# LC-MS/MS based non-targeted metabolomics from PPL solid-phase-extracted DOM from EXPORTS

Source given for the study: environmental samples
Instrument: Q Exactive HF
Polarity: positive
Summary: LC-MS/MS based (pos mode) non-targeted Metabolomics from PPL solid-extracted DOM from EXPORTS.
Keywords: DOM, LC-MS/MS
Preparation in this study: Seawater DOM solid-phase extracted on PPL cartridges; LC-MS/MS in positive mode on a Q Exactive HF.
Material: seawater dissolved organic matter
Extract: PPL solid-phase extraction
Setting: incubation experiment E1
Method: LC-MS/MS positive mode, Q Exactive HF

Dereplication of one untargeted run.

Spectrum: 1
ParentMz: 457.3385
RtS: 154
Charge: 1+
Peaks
(69.0705 3) (C5H9+)
(96.0812 16) (C6H10N+)
(100.0761 22) (C5H10NO+)
(101.0601 4) (C5H9O2+)
(113.1077 6) (C6H13N2+)
(114.0916 40) (C6H12NO+)
(118.0866 6) (C5H12NO2+)
(209.1649 16) (C12H21N2O+)
(213.1596 6) (C11H21N2O2+)
(214.1438 34) (C11H20NO3+)
(226.1919 3) (C12H24N3O+)
(227.1754 17) (C12H23N2O2+)
(231.1704 19) (C11H23N2O3+)
(308.2324 3)
(322.2490 6)
(326.2437 5)
(327.2278 14)
(340.2601 5) (C18H34N3O3+ (loss of C5H11NO2))
(344.2544 26)
(439.3280 12)
(440.3125 6) (C23H42N3O5+ (loss of NH3))
(457.3383 100) (C23H45N4O5+ precursor)
Assignment: C23H45N4O5+; most likely C23H44N4O5 as [M+H]+. No structure assigned.

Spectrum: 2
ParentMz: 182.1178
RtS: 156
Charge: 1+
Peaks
(69.0705 8) (C5H9+ (loss of C5H7NO2))
(70.0658 8) (C4H8N+ (loss of C6H8O2))
(84.0810 3) (C5H10N+ (loss of C5H6O2))
(86.0606 14) (C4H8NO+ (loss of C6H8O))
(96.0810 5) (C6H10N+ (loss of C4H6O2))
(98.0605 9) (C5H8NO+ (loss of C5H8O))
(100.0764 3) (C5H10NO+ (loss of C5H6O))
(108.0812 3) (C7H10N+ (loss of C3H6O2))
(112.0760 7) (C6H10NO+ (loss of C4H6O))
(114.0552 18) (C5H8NO2+ (loss of C5H8))
(122.0603 3) (C7H8NO+ (loss of C3H8O))
(126.0551 8) (C6H8NO2+ (loss of C4H8))
(126.0917 3) (C7H12NO+ (loss of C3H4O))
(136.0755 12) (C8H10NO+ (loss of C2H6O))
(137.0964 4) (C9H13O+ (loss of CH3NO))
(139.9823 3)
(140.0710 4) (C7H10NO2+ (loss of C3H6))
(154.0864 4) (C8H12NO2+ (loss of C2H4))
(154.1227 7) (C9H16NO+ (loss of CO))
(164.0701 8)
(164.1066 12) (C10H14NO+ (loss of H2O))
(182.1178 100) (C10H16NO2+ precursor)
Assignment: The ion is C10H16NO2+.

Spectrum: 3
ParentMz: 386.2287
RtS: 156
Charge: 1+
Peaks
(74.0971 31) (C4H12N+)
(87.0447 14) (C4H7O2+)
(89.0603 22) (C4H9O2+)
(96.0813 9) (C6H10N+)
(103.0394 36) (C4H7O3+)
(110.0604 16) (C6H8NO+)
(111.0442 14) (C6H7O2+)
(114.0918 100) (C6H12NO+)
(124.0764 5) (C7H10NO+)
(128.0708 12) (C6H10NO2+)
(131.0708 5) (C6H11O3+)
(131.1182 18) (C6H15N2O+)
(133.0862 21) (C6H13O3+)
(147.0658 5) (C6H11O4+)
(206.1179 6) (C12H16NO2+ (loss of C6H16N2O4))
(220.0970 9)
(223.1446 9) (C12H19N2O2+ (loss of C6H13NO4))
(224.1293 11) (C12H18NO3+ (loss of C6H14N2O3))
(238.1080 11) (C12H16NO4+ (loss of C6H16N2O2))
(240.1711 5) (C12H22N3O2+ (loss of C6H10O4))
(241.1540 15)
(368.2187 5) (C18H30N3O5+ (loss of H2O))
Assignment: Ion formula probably C18H32N3O6+.

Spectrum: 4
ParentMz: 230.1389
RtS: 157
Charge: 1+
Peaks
(69.0705 7) (C5H9+ (loss of C6H11NO4))
(71.0498 10) (C4H7O+ (loss of C7H13NO3))
(96.0812 6) (C6H10N+ (loss of C5H10O4))
(98.0605 21) (C5H8NO+ (loss of C6H12O3))
(99.0445 5) (C5H7O2+ (loss of C6H13NO2))
(110.0604 11) (C6H8NO+ (loss of C5H12O3))
(114.0916 81) (C6H12NO+ (loss of C5H8O3))
(152.1071 100) (C9H14NO+ (loss of C2H6O3))
(166.1228 7) (C10H16NO+ (loss of CH2O2 + H2O))
(170.1177 5) (C9H16NO2+ (loss of C2H4O2))
(176.1071 30) (C11H14NO+ (loss of 3 H2O))
(194.1177 85) (C11H16NO2+ (loss of 2 H2O))
(212.1282 27) (C11H18NO3+ (loss of H2O))
Assignment: C11H20NO4+; most likely C11H19NO4 as [M+H]+. No structure assigned.

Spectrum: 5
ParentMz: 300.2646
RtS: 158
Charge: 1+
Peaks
(57.0706 7) (C4H9+)
(74.0970 10) (C4H12N+)
(96.0812 7) (C6H10N+)
(114.0916 26) (C6H12NO+ (loss of C10H22N2O))
(170.1540 100) (C10H20NO+ (loss of C6H14N2O))
(187.1805 43) (C10H23N2O+ (loss of C6H11NO))
(227.1754 7) (C12H23N2O2+ (loss of C4H11N))
(282.2539 6)
(283.2380 27)
(300.2644 60) (C16H34N3O2+ precursor)
Assignment: C16H34N3O2+; most likely C16H33N3O2 as [M+H]+. No structure assigned.

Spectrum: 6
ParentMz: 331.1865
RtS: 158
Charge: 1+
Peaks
(69.0706 7) (C5H9+)
(74.0971 43) (C4H12N+)
(90.0555 30) (C3H8NO2+)
(114.0917 48) (C6H12NO+)
(126.0916 7) (C7H12NO+)
(168.1021 15) (C9H14NO2+ (loss of C6H13NO4))
(186.1126 100) (C9H16NO3+ (loss of C6H11NO3))
(226.1069 7)
(313.1785 5)
Assignment: C15H27N2O6+; most likely C15H26N2O6 as [M+H]+. No structure assigned.
Candidates for C15H26N2O6 [M+H]+, with the chance of each: 0.19 O=C(O)CCCCC(=O)NCCCCCC(=O)NCCC(=O)O (in silico); 0.81 other

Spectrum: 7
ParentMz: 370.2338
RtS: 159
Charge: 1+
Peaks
(69.0705 7) (C5H9+)
(74.0971 6) (C4H12N+)
(96.0813 14) (C6H10N+)
(100.0762 9) (C5H10NO+)
(111.0445 7) (C6H7O2+)
(112.0761 35) (C6H10NO+)
(114.0917 100) (C6H12NO+)
(128.0708 25) (C6H10NO2+)
(130.0865 13) (C6H12NO2+)
(206.1177 7) (C12H16NO2+ (loss of C6H16N2O3))
(208.1334 6) (C12H18NO2+ (loss of C6H14N2O3))
(224.1283 11) (C12H18NO3+ (loss of C6H14N2O2))
(226.1439 24) (C12H20NO3+ (loss of C6H12N2O2))
(241.1548 16) (C12H21N2O3+ (loss of C6H11NO2))
Assignment: Ion formula probably C18H32N3O5+.

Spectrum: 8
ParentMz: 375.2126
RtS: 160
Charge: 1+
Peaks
(69.0705 8) (C5H9+)
(70.0658 9) (C4H8N+)
(74.0970 9) (C4H12N+)
(84.0814 19) (C5H10N+)
(85.0654 6) (C5H9O+)
(96.0813 10) (C6H10N+)
(98.0605 14) (C5H8NO+)
(100.0762 29) (C5H10NO+)
(101.0601 7) (C5H9O2+)
(102.0916 6) (C5H12NO+)
(114.0917 100) (C6H12NO+)
(118.0865 7) (C5H12NO2+)
(134.0814 26) (C5H12NO3+)
(148.0970 15) (C6H14NO3+)
(198.1489 8) (C11H20NO2+ (loss of C6H11NO5))
(214.1441 15) (C11H20NO3+ (loss of C6H11NO4))
(228.1794 6)
(230.1387 78) (C11H20NO4+ (loss of C6H11NO3))
(231.1712 10) (C11H23N2O3+ (loss of C6H8O4))
(244.1544 31) (C12H22NO4+ (loss of C5H9NO3))
(311.2518 10)
(357.2021 18)
Assignment: C17H31N2O7+; most likely C17H30N2O7 as [M+H]+. No structure assigned. Likely class: Carboxylic acids and derivatives.

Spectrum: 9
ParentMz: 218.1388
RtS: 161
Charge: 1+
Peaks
(57.0706 20) (C4H9+ (loss of C6H11NO4))
(70.0658 10) (C4H8N+ (loss of C6H12O4))
(71.0498 9) (C4H7O+ (loss of C6H13NO3))
(85.0288 6) (C4H5O2+ (loss of C6H15NO2))
(85.0654 17) (C5H9O+ (loss of C5H11NO3))
(88.0762 4) (C4H10NO+ (loss of C6H10O3))
(98.0605 100) (C5H8NO+ (loss of C5H12O3))
(99.0447 6) (C5H7O2+ (loss of C5H13NO2))
(102.0917 4) (C5H12NO+ (loss of C5H8O3))
(112.0760 6) (C6H10NO+ (loss of C4H10O3))
(114.0916 71) (C6H12NO+ (loss of C4H8O3))
(116.0709 21) (C5H10NO2+ (loss of C5H10O2))
(117.0550 9) (C5H9O3+ (loss of C5H11NO))
(134.0813 46) (C5H12NO3+ (loss of C5H8O))
(158.1176 7) (C8H16NO2+ (loss of C2H4O2))
(200.1280 21) (C10H18NO3+ (loss of H2O))
Assignment: The ion is C10H20NO4+.

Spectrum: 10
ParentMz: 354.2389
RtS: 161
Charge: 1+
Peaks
(69.0706 6) (C5H9+)
(74.0970 12) (C4H12N+)
(83.0496 7) (C5H7O+)
(96.0813 24) (C6H10N+)
(111.0447 6) (C6H7O2+)
(113.1075 5) (C6H13N2+)
(114.0917 100) (C6H12NO+)
(131.1181 6) (C6H15N2O+)
(205.1343 7) (C12H17N2O+ (loss of C6H15NO3))
(206.1177 15) (C12H16NO2+ (loss of C6H16N2O2))
(223.1442 15) (C12H19N2O2+ (loss of C6H13NO2))
(224.1282 45) (C12H18NO3+ (loss of C6H14N2O))
(227.1763 7) (C12H23N2O2+ (loss of C6H9NO2))
(241.1544 9)
(290.1057 4)
(318.2169 9)
(336.1050 5)
(336.2280 43)
(337.2119 8)
(354.2391 33) (C18H32N3O4+ precursor)
Assignment: The ion is C18H32N3O4+.

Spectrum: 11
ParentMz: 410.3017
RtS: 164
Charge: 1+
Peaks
(74.0971 6) (C4H12N+)
(114.0918 8) (C6H12NO+)
(166.1228 100) (C10H16NO+)
(392.2906 19)
(410.3014 53) (C22H40N3O4+ precursor)
Assignment: The ion is C22H40N3O4+.

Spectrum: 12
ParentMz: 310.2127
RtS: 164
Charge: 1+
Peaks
(84.0450 16) (C4H6NO+)
(84.0813 4) (C5H10N+)
(96.0449 18) (C5H6NO+)
(114.0917 43) (C6H12NO+ (loss of C10H16N2O2))
(128.0709 5) (C6H10NO2+ (loss of C10H18N2O))
(131.1181 11) (C6H15N2O+ (loss of C10H13NO2))
(152.1071 65) (C9H14NO+ (loss of C7H14N2O2))
(162.0914 24) (C10H12NO+ (loss of C6H16N2O2))
(166.1231 4) (C10H16NO+ (loss of C6H12N2O2))
(179.1183 10) (C10H15N2O+ (loss of C6H13NO2))
(180.1020 100) (C10H14NO2+ (loss of C6H14N2O))
(292.1187 5)
Assignment: The ion is C16H28N3O3+.

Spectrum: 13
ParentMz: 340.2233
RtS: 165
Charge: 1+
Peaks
(69.0706 5) (C5H9+)
(96.0813 15) (C6H10N+)
(113.1077 4) (C6H13N2+)
(114.0917 100) (C6H12NO+)
(131.1181 9) (C6H15N2O+)
(182.1178 6) (C10H16NO2+ (loss of C7H14N2O2))
(209.1649 8) (C12H21N2O+ (loss of C5H9NO3))
(210.1127 11) (C11H16NO3+ (loss of C6H14N2O))
(227.1756 31) (C12H23N2O2+ (loss of C5H7NO2))
(340.2206 4) (C17H30N3O4+ precursor)
Assignment: The ion is C17H30N3O4+.

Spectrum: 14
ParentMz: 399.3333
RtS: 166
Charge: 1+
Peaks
(60.0814 3) (C3H10N+)
(74.0970 5) (C4H12N+)
(86.0608 3) (C4H8NO+)
(96.0813 14) (C6H10N+)
(113.1078 4) (C6H13N2+)
(114.0918 37) (C6H12NO+)
(155.1541 4) (C9H19N2+)
(156.1385 68) (C9H18NO+)
(173.1650 31) (C9H21N2O+)
(209.1649 12) (C12H21N2O+ (loss of C9H22N2O2))
(227.1757 17) (C12H23N2O2+ (loss of C9H20N2O))
(268.2385 5) (C15H30N3O+ (loss of C6H13NO2))
(269.2226 25) (C15H29N2O2+ (loss of C6H14N2O))
(286.2492 34) (C15H32N3O2+ (loss of C6H11NO))
(322.2491 5) (C18H32N3O2+ (loss of C3H11NO))
(340.2585 3)
(381.3228 10) (C21H41N4O2+ (loss of H2O))
(382.3069 10) (C21H40N3O3+ (loss of NH3))
(399.3334 100) (C21H43N4O3+ precursor)
Assignment: C21H43N4O3+; most likely C21H42N4O3 as [M+H]+. No structure assigned.

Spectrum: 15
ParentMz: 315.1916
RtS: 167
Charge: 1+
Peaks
(111.0445 12) (C6H7O2+)
(114.0916 100) (C6H12NO+)
(187.1441 11) (C9H19N2O2+ (loss of C6H8O3))
Assignment: C15H27N2O5+; most likely C15H26N2O5 as [M+H]+. No structure assigned.

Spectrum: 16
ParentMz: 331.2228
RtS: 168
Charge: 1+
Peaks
(69.0705 5) (C5H9+)
(72.0814 10) (C4H10N+)
(73.0655 6) (C4H9O+)
(74.0971 8) (C4H12N+)
(90.0919 25) (C4H12NO+)
(96.0813 5) (C6H10N+)
(100.0761 16) (C5H10NO+)
(101.0602 6) (C5H9O2+)
(114.0916 56) (C6H12NO+)
(115.0952 8)
(118.0866 5) (C5H12NO2+)
(168.1383 8) (C10H18NO+ (loss of C6H13NO4))
(186.1490 100) (C10H20NO2+ (loss of C6H11NO3))
(203.1758 5) (C10H23N2O2+ (loss of C6H8O3))
(214.1438 16) (C11H20NO3+ (loss of C5H11NO2))
(223.1441 7)
(231.1705 9) (C11H23N2O3+ (loss of C5H8O2))
(313.2120 25)
Assignment: C16H31N2O5+; most likely C16H30N2O5 as [M+H]+. No structure assigned.

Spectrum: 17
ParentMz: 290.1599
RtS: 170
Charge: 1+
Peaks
(67.0549 22) (C5H7+)
(69.0704 12) (C5H9+)
(85.0654 100) (C5H9O+)
(95.0494 24) (C6H7O+ (loss of C7H17NO5))
(96.0809 11) (C6H10N+ (loss of C7H14O6))
(100.0760 14) (C5H10NO+ (loss of C8H14O5))
(111.0445 15) (C6H7O2+ (loss of C7H17NO4))
(112.0763 82) (C6H10NO+ (loss of C7H14O5))
(114.0916 52) (C6H12NO+ (loss of C7H12O5))
(127.0756 67) (C7H11O2+ (loss of C6H13NO4))
(128.0707 11) (C6H10NO2+ (loss of C7H14O4))
(130.0866 13) (C6H12NO2+ (loss of C7H12O4))
(144.1021 14) (C7H14NO2+ (loss of C6H10O4))
(194.1173 16) (C11H16NO2+ (loss of C2H8O4))
(204.1021 14) (C12H14NO2+ (loss of CH10O4))
(212.1284 12) (C11H18NO3+ (loss of C2H6O3))
(222.1126 36) (C12H16NO3+ (loss of CH8O3))
(226.1438 16) (C12H20NO3+ (loss of CH2O2 + H2O))
(240.1233 61) (C12H18NO4+ (loss of CH6O2))
(244.0991 13)
(254.1393 46) (C13H20NO4+ (loss of 2 H2O))
(272.1511 32) (C13H22NO5+ (loss of H2O))
Assignment: C13H24NO6+; most likely C13H23NO6 as [M+H]+. No structure assigned.

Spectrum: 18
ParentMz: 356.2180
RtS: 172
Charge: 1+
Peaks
(69.0704 5) (C5H9+)
(74.0970 23) (C4H12N+)
(96.0812 12) (C6H10N+)
(98.0604 9) (C5H8NO+)
(100.0759 4) (C5H10NO+)
(110.0604 6) (C6H8NO+)
(114.0916 73) (C6H12NO+)
(128.0708 6) (C6H10NO2+)
(131.1179 7) (C6H15N2O+)
(152.1071 46) (C9H14NO+)
(176.1069 16) (C11H14NO+ (loss of C6H16N2O4))
(194.1176 100) (C11H16NO2+ (loss of C6H14N2O3))
(208.1333 8) (C12H18NO2+ (loss of C5H12N2O3))
(211.1442 39) (C11H19N2O2+ (loss of C6H11NO3))
(227.1756 5) (C12H23N2O2+ (loss of C5H7NO3))
(338.1208 5)
(356.2172 5) (C17H30N3O5+ precursor)
Assignment: The ion is C17H30N3O5+. Another ion of the same compound would help confirm this.

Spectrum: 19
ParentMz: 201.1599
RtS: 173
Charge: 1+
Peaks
(57.0706 9) (C4H9+ (loss of C6H12N2O2))
(74.0970 10) (C4H12N+ (loss of C6H9NO2))
(85.0654 5) (C5H9O+ (loss of C5H12N2O))
(100.0761 12) (C5H10NO+ (loss of C5H11NO))
(111.0444 6)
(128.0708 11) (C6H10NO2+ (loss of C4H11N))
(156.1384 100) (C9H18NO+ (loss of CH3NO))
(184.1333 98) (C10H18NO2+ (loss of NH3))
Assignment: C10H21N2O2+; most likely C10H20N2O2 as [M+H]+. No structure assigned. Likely class: Fatty Acyls.
Candidates for C10H20N2O2 [M+H]+, with the chance of each: 0.27 N'-butylhexanediamide, CCCCNC(=O)CCCCC(N)=O; 0.73 other

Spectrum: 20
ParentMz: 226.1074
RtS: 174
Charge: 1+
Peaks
(67.0549 12) (C5H7+ (loss of C6H9NO4))
(69.0705 4) (C5H9+ (loss of C6H7NO4))
(95.0496 25) (C6H7O+ (loss of C5H9NO3))
(96.0813 11) (C6H10N+ (loss of C5H6O4))
(98.0606 8) (C5H8NO+ (loss of C6H8O3))
(99.0810 6) (C6H11O+ (loss of C5H5NO3))
(112.0761 5) (C6H10NO+ (loss of C5H6O3))
(113.1077 9)
(114.0553 9) (C5H8NO2+ (loss of C6H8O2))
(114.0917 100) (C6H12NO+ (loss of C5H4O3))
(126.0552 11) (C6H8NO2+ (loss of C5H8O2))
(180.1019 24) (C10H14NO2+ (loss of CH2O2))
(208.0970 28) (C11H14NO3+ (loss of H2O))
(209.1650 14)
(226.1073 9) (C11H16NO4+ precursor)
Assignment: C11H16NO4+; most likely C11H15NO4 as [M+H]+. No structure assigned.
Candidates for C11H15NO4 [M+H]+, with the chance of each: 0.07 4-(2,6-dioxopiperidin-1-yl)-2-ethylbut-2-enoic acid, CCC(=CCN1C(=O)CCCC1=O)C(=O)O; 0.04 6-(3-methyl-2,5-dioxopyrrol-1-yl)hexanoic acid, CC1=CC(=O)N(CCCCCC(=O)O)C1=O; 0.04 O=C(O)CC=CCCN1C(=O)CCCC1=O (in silico); 0.85 other

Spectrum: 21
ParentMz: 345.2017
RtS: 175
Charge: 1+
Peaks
(69.0706 7) (C5H9+)
(86.0606 64) (C4H8NO+)
(87.0446 7) (C4H7O2+)
(96.0812 9) (C6H10N+)
(104.0710 17) (C4H10NO2+)
(114.0916 100) (C6H12NO+)
(182.1178 15) (C10H16NO2+ (loss of C6H13NO4))
(200.1282 86) (C10H18NO3+ (loss of C6H11NO3))
(206.1176 5)
(217.1549 6) (C10H21N2O3+ (loss of C6H8O3))
(224.1281 10) (C12H18NO3+ (loss of C4H11NO3))
Assignment: C16H29N2O6+; most likely C16H28N2O6 as [M+H]+. No structure assigned.
Candidates for C16H28N2O6 [M+H]+, with the chance of each: 0.17 O=C(O)CCCCC(=O)NCCCCCC(=O)NCCCC(=O)O (in silico); 0.83 other

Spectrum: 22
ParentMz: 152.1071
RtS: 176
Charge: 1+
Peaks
(56.0502 11) (C3H6N+ (loss of C6H8O))
(58.0659 4) (C3H8N+ (loss of C6H6O))
(67.0549 33) (C5H7+ (loss of C4H7NO))
(68.0501 12) (C4H6N+ (loss of C5H8O))
(69.0705 44) (C5H9+ (loss of C4H5NO))
(70.0657 5) (C4H8N+ (loss of C5H6O))
(79.0548 8) (C6H7+ (loss of C3H7NO))
(81.0704 9) (C6H9+ (loss of C3H5NO))
(82.0657 10) (C5H8N+ (loss of C4H6O))
(84.0450 6) (C4H6NO+ (loss of C5H8))
(84.0813 13) (C5H10N+ (loss of C4H4O))
(95.0496 8) (C6H7O+ (loss of C3H7N))
(95.0859 3) (C7H11+ (loss of C2H3NO))
(96.0448 8) (C5H6NO+ (loss of C4H8))
(96.0812 37) (C6H10N+ (loss of C3H4O))
(107.0857 5) (C8H11+ (loss of CH3NO))
(109.1014 7) (C8H13+ (loss of HNCO))
(110.0967 12) (C7H12N+ (loss of C2H2O))
(124.0755 3) (C7H10NO+ (loss of C2H4))
(124.1122 48) (C8H14N+ (loss of CO))
(134.0963 6) (C9H12N+ (loss of H2O))
(152.1069 100) (C9H14NO+ precursor)
Assignment: The ion is C9H14NO+.

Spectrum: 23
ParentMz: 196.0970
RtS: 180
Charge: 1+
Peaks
(69.0706 17) (C5H9+ (loss of C5H5NO3))
(72.0451 6) (C3H6NO+ (loss of C7H8O2))
(79.0549 7) (C6H7+ (loss of C4H7NO3))
(84.0449 4) (C4H6NO+ (loss of C6H8O2))
(96.0813 14) (C6H10N+ (loss of C4H4O3))
(97.0653 12) (C6H9O+ (loss of C4H5NO2))
(100.0398 100) (C4H6NO2+ (loss of C6H8O))
(112.0397 7) (C5H6NO2+ (loss of C5H8O))
(114.0916 5) (C6H12NO+ (loss of C4H2O2))
(168.1021 29) (C9H14NO2+ (loss of CO))
(196.0970 39) (C10H14NO3+ precursor)
Assignment: The ion is C10H14NO3+.

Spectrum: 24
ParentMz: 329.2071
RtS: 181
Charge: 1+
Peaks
(69.0706 6) (C5H9+)
(71.0498 5) (C4H7O+)
(88.0762 28) (C4H10NO+)
(96.0811 6) (C6H10N+)
(114.0917 100) (C6H12NO+)
(115.0950 9)
(184.1334 76) (C10H18NO2+ (loss of C6H11NO3))
(201.0913 4) (C13H13O2+ (loss of C3H16N2O3))
(220.1369 8)
(311.1972 4) (C16H27N2O4+ (loss of H2O))
Assignment: Ion formula probably C16H29N2O5+. Another ion of the same compound would help confirm this.

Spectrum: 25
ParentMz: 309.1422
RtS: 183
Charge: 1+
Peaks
(114.0917 48) (C6H12NO+ (loss of C7H10NNaO4))
(143.0860 8) (C11H11+ (loss of C2H11N2NaO5))
(145.1010 9) (C11H13+ (loss of C2H9N2NaO5))
(157.1016 8) (C12H13+ (loss of CH9N2NaO5))
(159.0808 10) (C11H11O+ (loss of C2H11N2NaO4))
(161.0962 9) (C11H13O+ (loss of C2H9N2NaO4))
(173.0961 13) (C12H13O+ (loss of CH9N2NaO4))
(175.0753 10) (C11H11O2+ (loss of C2H11N2NaO3))
(175.1113 10)
(177.0917 8) (C11H13O2+ (loss of C2H9N2NaO3))
(189.0908 14) (C12H13O2+ (loss of CH9N2NaO3))
(203.1057 8) (C11H16NaO2+ (loss of C2H6N2O3))
(217.0854 10)
(217.1218 10)
(245.0816 8)
(245.1156 10)
(263.1369 76) (C12H20N2NaO3+ (loss of CH2O2))
(281.1502 8)
(282.1320 18) (C12H21NNaO5+ (loss of HCN))
(291.1313 16)
(292.1174 9) (C13H19NNaO5+ (loss of NH3))
(309.1422 100) (C13H22N2NaO5+ precursor)
Assignment: The ion is C13H22N2NaO5+. Another ion of the same compound would help confirm this.
